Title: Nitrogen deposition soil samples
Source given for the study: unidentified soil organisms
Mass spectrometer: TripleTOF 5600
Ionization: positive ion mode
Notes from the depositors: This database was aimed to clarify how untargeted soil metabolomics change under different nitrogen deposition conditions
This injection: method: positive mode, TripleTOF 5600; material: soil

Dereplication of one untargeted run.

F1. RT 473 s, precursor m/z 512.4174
{45.036, 8},
{85.106, 5},
{89.060, 46} = C4H9O2+,
{117.095, 5},
{133.085, 39} = C6H13O3+,
{177.111, 22} = C8H17O4+,
{221.148, 4},
{239.150, 6} = C10H23O6+,
{327.202, 100} = C14H31O8+ (loss of C12H27N),
{495.357, 4},
{495.389, 26} = C26H55O8+ (loss of NH3)
Which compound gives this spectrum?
C26H58NO8+; most likely C26H54O8 as [M+NH4]+. No structure assigned. Class: Organooxygen compounds.
Chance of each structure for C26H54O8 [M+NH4]+: 0.18 Dodecylheptaglycol, CCCCCCCCCCCCOCCOCCOCCOCCOCCOCCOCCO | 0.07 CCCCCCCCCCC(C)OCCOCCOCCOCCOCCOCCOCCO (in silico) | 0.06 CCCCCCCC(CCCC)OCCOCCOCCOCCOCCOCCOCCO | 0.69 none of these

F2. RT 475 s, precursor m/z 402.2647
{105.069, 17} = C8H9+,
{128.070, 30} = C6H10NO2+,
{140.070, 41} = C7H10NO2+,
{154.050, 64} = C7H8NO3+,
{175.146, 20},
{182.115, 19},
{227.174, 19},
{239.174, 15},
{312.199, 19} = C20H26NO2+ (loss of C4H10O2),
{330.209, 27} = C20H28NO3+ (loss of C4H8O),
{366.232, 17},
{366.250, 29},
{384.255, 100} = C24H34NO3+ (loss of H2O),
{402.268, 44} = C24H36NO4+ precursor
Best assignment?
C24H36NO4+; most likely C24H35NO4 as [M+H]+. No structure assigned.

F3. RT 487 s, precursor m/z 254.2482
{55.056, 61},
{57.071, 32} = C4H9+ (loss of C12H23NO),
{67.055, 35} = C5H7+ (loss of C11H25NO),
{69.071, 100} = C5H9+ (loss of C11H23NO),
{79.055, 35} = C6H7+ (loss of C10H25NO),
{81.071, 65} = C6H9+ (loss of C10H23NO),
{83.086, 90} = C6H11+ (loss of C10H21NO),
{93.070, 42} = C7H9+ (loss of C9H23NO),
{95.086, 50} = C7H11+ (loss of C9H21NO),
{97.101, 56} = C7H13+ (loss of C9H19NO),
{107.086, 34} = C8H11+ (loss of C8H21NO),
{121.101, 30} = C9H13+ (loss of C7H19NO),
{219.211, 30} = C16H27+ (loss of H2O + NH3),
{254.247, 46} = C16H32NO+ precursor
What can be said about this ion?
Composition C16H32NO+; not identified further.

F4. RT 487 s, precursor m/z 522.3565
{86.096, 10} = C5H12N+,
{124.999, 5},
{184.073, 100} = C5H15NO4P+,
{328.279, 9},
{504.359, 4},
{522.358, 29} = C26H53NO7P+ precursor
Best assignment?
Composition C26H53NO7P+; not identified further. Class: Glycerophospholipids.

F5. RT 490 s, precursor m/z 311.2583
{67.056, 67},
{69.072, 38},
{79.056, 44} = C6H7+,
{81.070, 87} = C6H9+,
{95.086, 89} = C7H11+,
{107.085, 47} = C8H11+,
{109.102, 66} = C8H13+,
{121.102, 30} = C9H13+ (loss of C10H22O3),
{137.133, 40} = C10H17+ (loss of C9H18O3),
{139.112, 33} = C9H15O+ (loss of C10H20O2),
{169.123, 92} = C10H17O2+ (loss of C9H18O),
{251.240, 38} = C17H31O+ (loss of C2H4O2),
{279.236, 85},
{311.257, 100} = C19H35O3+ precursor
Identity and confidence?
Composition C19H35O3+; not identified further. Class: Fatty Acyls.

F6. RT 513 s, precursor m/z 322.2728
{67.055, 7} = C5H7+,
{79.056, 6} = C6H7+,
{81.071, 10} = C6H9+,
{91.056, 5} = C7H7+,
{93.072, 8},
{95.050, 14} = C6H7O+,
{95.085, 8} = C7H11+,
{99.045, 8} = C5H7O2+,
{133.102, 4} = C10H13+ (loss of C10H23NO2),
{151.112, 4} = C10H15O+ (loss of C10H21NO),
{179.143, 19} = C12H19O+ (loss of C8H17NO),
{221.152, 5} = C14H21O2+ (loss of C6H15N),
{305.246, 100} = C20H33O2+ (loss of NH3),
{322.274, 14} = C20H36NO2+ precursor
What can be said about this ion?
Composition C20H36NO2+; not identified further.

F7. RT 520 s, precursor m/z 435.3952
{56.052, 7},
{69.074, 3},
{83.087, 5} = C6H11+,
{89.061, 5},
{109.100, 11},
{136.113, 5} = C9H14N+,
{137.099, 3},
{154.122, 100} = C9H16NO+,
{171.149, 54} = C9H19N2O+,
{413.366, 4},
{418.372, 9} = C27H48NO2+ (loss of NH3),
{435.395, 23} = C27H51N2O2+ precursor
Which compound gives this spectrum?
Composition C27H51N2O2+; not identified further.

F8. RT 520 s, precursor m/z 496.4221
{45.037, 17},
{86.098, 6},
{89.060, 54},
{104.106, 52},
{121.101, 5} = C9H13+,
{133.085, 56},
{177.111, 15},
{184.071, 7},
{197.227, 6} = C14H29+,
{225.125, 19},
{239.147, 13} = C10H23O6+,
{283.176, 100} = C12H27O7+,
{479.372, 27},
{479.396, 54} = C26H55O7+ (loss of NH3)
What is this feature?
Composition C26H58NO7+; not identified further.

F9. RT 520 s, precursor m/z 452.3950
{45.037, 15},
{80.051, 21},
{89.060, 79},
{95.084, 6} = C7H11+,
{107.048, 7} = C7H7O+,
{133.085, 57},
{177.109, 41},
{195.124, 11} = C8H19O5+,
{239.149, 100} = C10H23O6+,
{239.171, 8},
{245.226, 6} = C18H29+,
{263.238, 7},
{435.369, 31} = C24H51O6+ (loss of NH3),
{435.418, 19}
Identity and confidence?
Composition C24H54NO6+; not identified further. Class: Organooxygen compounds.

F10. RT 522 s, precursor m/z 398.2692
{188.071, 3},
{200.071, 100} = C12H10NO2+ (loss of C13H26O),
{214.086, 9} = C13H12NO2+ (loss of C12H24O),
{228.102, 5} = C14H14NO2+ (loss of C11H22O),
{240.104, 3},
{242.119, 4},
{380.260, 27} = C25H34NO2+ (loss of H2O),
{398.271, 91} = C25H36NO3+ precursor
What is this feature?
C25H36NO3+; most likely C25H35NO3 as [M+H]+. No structure assigned.

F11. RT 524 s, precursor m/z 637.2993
{256.268, 4},
{257.272, 3},
{258.269, 8},
{259.277, 5},
{485.233, 2},
{503.260, 3},
{535.271, 4} = C33H35N4O3+ (loss of C4H6O3),
{545.256, 51} = C34H33N4O3+ (loss of C3H8O3),
{546.255, 2},
{563.264, 6} = C34H35N4O4+ (loss of C3H6O2),
{573.243, 9} = C36H33N2O5+ (loss of CH8N2O),
{605.259, 13},
{605.280, 18} = C36H37N4O5+ (loss of CH4O),
{637.300, 100} = C37H41N4O6+ precursor
What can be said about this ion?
C37H41N4O6+; most likely C37H40N4O6 as [M+H]+. No structure assigned. Class: Tetrapyrroles and derivatives.
Chance of each structure for C37H40N4O6 [M+H]+: 0.25 C=Cc1c(C)c2cc3nc(c(CC(=O)OC)c4nc(cc5[nH]c(cc1[nH]2)c(C)c5CC)C(C)=C4C(=O)OC)C(=CCC(=O)OC)C3C | 0.03 C=Cc1c(C)c2cc3nc(c(CCC(=O)OC)c4nc(cc5[nH]c(cc1[nH]2)c(C)c5CC)C(C)=C4C(=O)OC)C(CCC(=O)O)=C3C | 0.72 none of these

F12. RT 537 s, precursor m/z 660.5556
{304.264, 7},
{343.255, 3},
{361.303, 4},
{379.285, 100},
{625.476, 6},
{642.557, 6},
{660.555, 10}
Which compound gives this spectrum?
Composition C39H75NNaO5+; not identified further. This ion alone may not settle the call.

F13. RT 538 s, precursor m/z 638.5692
{69.072, 3},
{95.086, 5} = C7H11+,
{97.103, 4},
{121.104, 4},
{135.118, 4} = C10H15+,
{149.134, 3},
{163.149, 4},
{247.236, 7},
{265.251, 17} = C18H33O+,
{282.280, 100} = C18H36NO+,
{339.306, 3},
{339.342, 5},
{621.439, 3}
Annotation?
Composition C39H76NO5+; not identified further. Class: Glycerolipids.

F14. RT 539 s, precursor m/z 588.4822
{225.184, 17} = C14H25O2+,
{264.268, 41} = C18H34N+,
{265.251, 32} = C18H33O+,
{282.279, 57} = C18H36NO+,
{291.263, 9},
{300.294, 9},
{306.267, 14} = C16H36NO4+,
{534.470, 15} = C30H64NO6+ (loss of C3H2O),
{552.451, 42},
{552.469, 20} = C33H62NO5+ (loss of 2 H2O),
{552.502, 13},
{553.424, 10},
{570.447, 29},
{570.475, 100} = C33H64NO6+ (loss of H2O)
Annotation?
C33H66NO7+; most likely C33H65NO7 as [M+H]+. No structure assigned.

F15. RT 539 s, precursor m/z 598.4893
{85.103, 3},
{89.061, 22},
{133.088, 17},
{177.112, 8},
{299.290, 11},
{309.190, 3} = C14H29O7+,
{327.193, 5},
{343.324, 5},
{371.229, 13} = C16H35O9+,
{545.470, 3},
{545.486, 3},
{581.426, 3},
{581.465, 50} = C31H65O9+ (loss of NH3),
{598.491, 100} = C31H68NO9+ precursor
What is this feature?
Composition C31H68NO9+; not identified further. Class: Organooxygen compounds.

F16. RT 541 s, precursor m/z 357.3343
{57.072, 68},
{69.071, 91} = C5H9+,
{71.088, 65},
{81.071, 88} = C6H9+,
{83.087, 85} = C6H11+,
{93.071, 85} = C7H9+,
{95.086, 98} = C7H11+,
{97.101, 93} = C7H13+,
{107.086, 86} = C8H11+,
{135.118, 84} = C10H15+,
{153.129, 61} = C10H17O+,
{167.141, 64},
{303.304, 100} = C22H39+ (loss of 3 H2O),
{321.315, 97} = C22H41O+ (loss of 2 H2O)
What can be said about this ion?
C22H45O3+; most likely C22H44O3 as [M+H]+. No structure assigned.
Chance of each structure for C22H44O3 [M+H]+: 0.24 22-hydroxydocosanoate, O=C(O)CCCCCCCCCCCCCCCCCCCCCO | 0.76 none of these

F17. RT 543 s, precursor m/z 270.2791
{41.042, 4},
{43.057, 6},
{55.055, 3} = C4H7+,
{57.071, 8} = C4H9+,
{69.070, 3} = C5H9+,
{71.049, 2} = C4H7O+ (loss of C13H29N),
{71.086, 3} = C5H11+ (loss of C12H25NO),
{74.060, 5} = C3H8NO+ (loss of C14H28),
{88.075, 19} = C4H10NO+ (loss of C13H26),
{102.091, 11} = C5H12NO+ (loss of C12H24),
{116.106, 5},
{130.122, 2} = C7H16NO+ (loss of C10H20),
{200.201, 2} = C12H26NO+ (loss of C5H10),
{270.277, 100} = C17H36NO+ precursor
What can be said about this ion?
Composition C17H36NO+; not identified further. Class: Fatty Acyls.

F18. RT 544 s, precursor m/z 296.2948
{55.056, 45} = C4H7+,
{57.072, 29} = C4H9+,
{69.070, 82} = C5H9+,
{81.070, 45} = C6H9+,
{83.086, 56} = C6H11+,
{93.071, 35} = C7H9+,
{95.084, 34} = C7H11+,
{97.100, 52} = C7H13+ (loss of C12H25NO),
{109.099, 30},
{121.097, 25},
{135.115, 30},
{261.256, 44} = C19H33+ (loss of H2O + NH3),
{279.263, 35},
{296.293, 100} = C19H38NO+ precursor
Best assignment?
Composition C19H38NO+; not identified further. Class: Fatty Acyls.

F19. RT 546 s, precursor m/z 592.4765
{95.087, 4} = C7H11+,
{109.102, 3},
{297.300, 4},
{345.371, 4},
{391.352, 8},
{409.368, 10},
{409.397, 5},
{465.397, 31} = C29H53O4+ (loss of C3H13NO4),
{483.402, 16} = C29H55O5+ (loss of C3H11NO3),
{483.423, 9},
{539.445, 14},
{557.441, 100} = C32H61O7+ (loss of H2O + NH3),
{574.456, 10}
Annotation?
C32H66NO8+; most likely C32H62O8 as [M+NH4]+. No structure assigned. Class: Glycerolipids.
Chance of each structure for C32H62O8 [M+NH4]+: 0.51 bis[(2S)-2,3-dihydroxypropyl] hexacosanedioate, O=C(CCCCCCCCCCCCCCCCCCCCCCCCC(=O)OCC(O)CO)OCC(O)CO | 0.03 O=C(CCCCCCCCCCCCCCCCCCCCCCCCC(=O)OC(CO)CO)OC(CO)CO (in silico) | 0.46 none of these

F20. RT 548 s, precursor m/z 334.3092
{67.057, 77},
{69.070, 28} = C5H9+,
{79.055, 43} = C6H7+,
{81.071, 100} = C6H9+,
{95.087, 94} = C7H11+,
{107.084, 35},
{109.101, 74} = C8H13+,
{111.122, 25},
{121.104, 26},
{123.116, 22} = C9H15+,
{135.116, 23} = C10H15+ (loss of C12H25NO),
{317.272, 36},
{317.288, 63},
{334.308, 46} = C22H40NO+ precursor
Identity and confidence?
Composition C22H40NO+; not identified further.

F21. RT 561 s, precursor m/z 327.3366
{55.056, 13},
{57.072, 12},
{69.071, 35} = C5H9+,
{81.070, 15} = C6H9+,
{83.085, 28} = C6H11+,
{95.086, 18} = C7H11+,
{97.065, 12} = C6H9O+,
{97.100, 27} = C7H13+,
{107.084, 13} = C8H11+,
{121.101, 12} = C9H13+,
{135.117, 16} = C10H15+ (loss of C10H28N2O),
{275.271, 27},
{293.285, 32},
{310.309, 100} = C20H40NO+ (loss of NH3)
What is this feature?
C20H43N2O+; most likely C20H42N2O as [M+H]+. No structure assigned.

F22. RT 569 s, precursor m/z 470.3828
{80.050, 23},
{81.075, 13},
{83.086, 11} = C6H11+,
{93.070, 14} = C7H9+,
{95.084, 9},
{97.100, 11} = C7H13+,
{105.076, 8},
{163.146, 17},
{181.161, 12},
{255.197, 100} = C15H27O3+,
{435.335, 37},
{435.350, 18} = C27H47O4+ (loss of H2O + NH3),
{435.377, 12},
{470.376, 8}
What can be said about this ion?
Composition C27H52NO5+; not identified further.

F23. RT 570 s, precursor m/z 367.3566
{57.071, 41} = C4H9+,
{69.070, 68} = C5H9+,
{71.086, 53} = C5H11+,
{81.071, 49} = C6H9+,
{83.087, 66} = C6H11+,
{95.083, 44},
{95.089, 44},
{97.101, 58} = C7H13+,
{109.100, 85} = C8H13+,
{121.102, 100} = C9H13+,
{135.114, 47},
{149.130, 44},
{177.165, 48} = C13H21+ (loss of C11H26O2),
{191.181, 50} = C14H23+ (loss of C10H24O2)
Annotation?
Composition C24H47O2+; not identified further.

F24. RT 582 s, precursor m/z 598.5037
{69.071, 5} = C5H9+,
{81.072, 5},
{95.088, 7},
{107.086, 5} = C8H11+,
{109.103, 5} = C8H13+,
{309.245, 31} = C19H33O3+,
{311.261, 53} = C19H35O3+,
{489.425, 6},
{527.471, 5},
{545.429, 18},
{545.461, 93} = C35H61O4+ (loss of 2 H2O + NH3),
{562.519, 5},
{563.470, 100} = C35H63O5+ (loss of H2O + NH3),
{580.519, 19}
Which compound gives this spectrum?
C35H68NO6+; most likely C35H64O6 as [M+NH4]+. No structure assigned.

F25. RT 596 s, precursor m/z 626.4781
{161.133, 14} = C12H17+,
{171.117, 14} = C13H15+,
{183.104, 13},
{185.133, 14} = C14H17+,
{241.196, 31} = C18H25+,
{259.208, 29} = C18H27O+,
{333.242, 100} = C21H33O3+,
{590.564, 14},
{591.442, 28} = C39H59O4+ (loss of H2O + NH3),
{591.508, 17},
{608.560, 11},
{609.449, 12} = C39H61O5+ (loss of NH3),
{609.476, 12},
{626.471, 26}
Annotation?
Lipid: DG 18:4_18:4 (C39H60O5, [M+NH4]+).

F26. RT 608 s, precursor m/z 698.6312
{105.071, 23} = C8H9+,
{117.069, 23} = C9H9+,
{131.085, 30} = C10H11+,
{382.380, 42},
{384.321, 83},
{621.598, 27},
{621.619, 51} = C41H81O3+ (loss of CH3NO3),
{639.632, 28} = C41H83O4+ (loss of CHNO2),
{647.636, 54},
{662.609, 57} = C42H80NO4+ (loss of 2 H2O),
{665.621, 22},
{680.593, 43},
{680.624, 100} = C42H82NO5+ (loss of H2O),
{698.637, 42} = C42H84NO6+ precursor
Identity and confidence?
Best ion formula, uncertain: C42H84NO6+.

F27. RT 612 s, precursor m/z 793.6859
{121.065, 22} = C8H9O+,
{165.164, 3},
{257.200, 7},
{263.277, 3},
{313.248, 6},
{397.348, 100} = C28H45O+,
{744.572, 3}
Best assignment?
Composition C56H89O2+; not identified further.

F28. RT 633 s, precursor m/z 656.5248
{95.085, 8} = C7H11+,
{133.104, 7},
{173.137, 8},
{267.211, 11} = C20H27+,
{285.214, 7},
{335.261, 32} = C21H35O3+,
{337.275, 100} = C21H37O3+,
{359.252, 7},
{359.268, 8},
{361.274, 18} = C23H37O3+,
{621.469, 18},
{621.531, 7},
{639.489, 29},
{656.523, 42} = C41H70NO5+ precursor
What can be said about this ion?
Composition C41H70NO5+; not identified further. Class: Glycerolipids.

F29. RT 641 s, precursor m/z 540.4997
{79.056, 5} = C6H7+,
{80.051, 6} = C5H6N+,
{139.078, 7},
{250.251, 32} = C17H32N+,
{252.257, 5},
{252.269, 31} = C17H34N+,
{264.271, 100} = C18H34N+,
{282.278, 18} = C18H36NO+,
{284.295, 13} = C18H38NO+,
{285.053, 13},
{504.466, 55},
{504.491, 21},
{522.448, 21},
{522.486, 95} = C33H64NO3+ (loss of H2O)
Identity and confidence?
Composition C33H66NO4+; not identified further.

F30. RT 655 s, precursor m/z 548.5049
{79.055, 9} = C6H7+,
{80.052, 8},
{91.053, 5} = C7H7+,
{108.081, 7} = C7H10N+,
{119.087, 7} = C9H11+,
{121.100, 5},
{133.100, 10},
{264.270, 16} = C18H34N+,
{272.257, 12} = C16H34NO2+,
{276.267, 100} = C19H34N+,
{277.256, 6} = C19H33O+,
{294.272, 7},
{368.321, 6},
{530.495, 15} = C35H64NO2+ (loss of H2O)
What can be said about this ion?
Composition C35H66NO3+; not identified further. Class: Sphingolipids.

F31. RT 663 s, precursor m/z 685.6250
{105.071, 6} = C8H9+,
{355.304, 5} = C25H39O+,
{367.297, 4} = C21H39N2O3+,
{381.386, 6} = C24H49N2O+,
{384.326, 31} = C26H42NO+,
{386.342, 54} = C26H44NO+,
{401.353, 23} = C26H45N2O+,
{403.369, 23} = C26H47N2O+,
{645.628, 5},
{667.613, 100} = C44H79N2O2+ (loss of H2O),
{668.624, 3},
{685.622, 19} = C44H81N2O3+ precursor
What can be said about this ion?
Best ion formula, uncertain: C44H81N2O3+.

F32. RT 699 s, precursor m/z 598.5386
{163.075, 3},
{272.254, 17},
{299.239, 13} = C21H31O+,
{306.320, 4},
{311.258, 9} = C19H35O3+,
{313.273, 38} = C19H37O3+,
{325.275, 9} = C20H37O3+,
{327.284, 34},
{339.288, 35} = C21H39O3+,
{563.500, 42} = C36H67O4+ (loss of H2O + NH3),
{563.527, 12},
{580.511, 6},
{580.552, 100}
What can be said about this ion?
DG 33:1, C36H68O5, [M+NH4]+; diacylglycerol by its class-specific fragments. Only the total of carbons and double bonds is known.

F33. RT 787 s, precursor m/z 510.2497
{105.067, 37},
{107.050, 61} = C7H7O+,
{119.049, 28} = C8H7O+,
{133.065, 87} = C9H9O+,
{135.081, 21} = C9H11O+,
{145.065, 77} = C10H9O+,
{147.079, 28},
{163.076, 100} = C10H11O2+,
{181.089, 21},
{193.091, 25},
{249.083, 37},
{325.151, 37},
{343.147, 19},
{510.252, 44} = C29H36NO7+ precursor
Identity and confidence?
Composition C29H36NO7+; not identified further.

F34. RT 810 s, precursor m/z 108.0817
{41.043, 11},
{42.037, 2},
{65.040, 23} = C5H5+ (loss of C2H5N),
{66.049, 8},
{67.043, 6},
{67.056, 12},
{77.040, 3} = C6H5+ (loss of CH5N),
{78.037, 2},
{79.054, 9} = C6H7+ (loss of CH3N),
{80.051, 7} = C5H6N+ (loss of C2H4),
{92.050, 31} = C6H6N+ (loss of CH4),
{93.058, 24},
{106.065, 10},
{108.081, 100} = C7H10N+ precursor
Identity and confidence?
Composition C7H10N+; not identified further. Class: Pyridines and derivatives.

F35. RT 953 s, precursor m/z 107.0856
{45.039, 8},
{51.026, 17},
{65.040, 63} = C5H5+ (loss of C3H6),
{71.930, 27},
{72.936, 15},
{77.041, 25},
{78.983, 13},
{79.055, 27} = C6H7+ (loss of C2H4),
{91.056, 100} = C7H7+ (loss of CH4),
{105.070, 13}
Annotation?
Composition C8H11+; not identified further.
